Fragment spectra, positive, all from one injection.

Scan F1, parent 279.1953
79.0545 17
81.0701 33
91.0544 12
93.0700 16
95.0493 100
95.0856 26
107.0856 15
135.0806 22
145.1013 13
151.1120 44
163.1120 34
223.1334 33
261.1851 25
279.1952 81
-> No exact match. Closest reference: FA 18:3;O2 ([M+H-H2O]+ 293.2111), shifted by -14.0157 (-CH2). That gives C17H27O3+. The link is tentative. Observed at 10.8 min.
Peaks: 79.0545 C6H7+; 81.0701 C6H9+; 91.0544 C7H7+; 93.0700 C7H9+; 95.0493 C6H7O+; 95.0856 C7H11+; 107.0856 C8H11+; 135.0806 C9H11O+; 145.1013 C11H13+; 151.1120 C10H15O+; 163.1120 C11H15O+; 223.1334 C13H19O3+; 261.1851 C17H25O2+; 279.1952 C17H27O3+ (precursor)

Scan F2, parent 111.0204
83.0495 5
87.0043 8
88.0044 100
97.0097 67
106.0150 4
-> Unassigned. Observed at 11.2 min.

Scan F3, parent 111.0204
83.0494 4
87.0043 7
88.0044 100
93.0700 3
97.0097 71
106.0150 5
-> Not annotated. Observed at 11.4 min.

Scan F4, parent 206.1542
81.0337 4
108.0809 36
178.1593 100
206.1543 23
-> C13H20NO+; most likely C13H19NO as [M+H]+. No structure assigned. Observed at 11.5 min.
Peaks: 108.0809 C7H10N+; 178.1593 C12H20N+; 206.1543 C13H20NO+ (precursor)

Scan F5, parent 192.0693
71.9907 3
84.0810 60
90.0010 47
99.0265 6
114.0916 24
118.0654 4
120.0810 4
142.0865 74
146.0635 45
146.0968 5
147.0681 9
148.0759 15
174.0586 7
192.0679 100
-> C7H14NO3S+; most likely C7H13NO3S as [M+H]+. No structure assigned. Class: Carboxylic acids and derivatives. Observed at 11.8 min.
Peaks: 71.9907 C2H2NS+; 84.0810 C5H10N+; 90.0010 C2H4NOS+; 99.0265 C5H7S+; 114.0916 C6H12NO+; 142.0865 C7H12NO2+; 146.0635 C6H12NOS+; 174.0586 C7H12NO2S+; 192.0679 C7H14NO3S+ (precursor)

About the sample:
Organism or sample type: Solanum lycopersicum
MS platform: Q Exactive
Study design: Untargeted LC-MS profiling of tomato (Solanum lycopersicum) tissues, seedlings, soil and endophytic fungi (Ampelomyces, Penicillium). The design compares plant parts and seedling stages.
Material: Locular Tissue
Extract: methanol-water (1:1)
Method: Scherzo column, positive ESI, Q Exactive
Title: Tomato Endophyte Positive Mode
MassIVE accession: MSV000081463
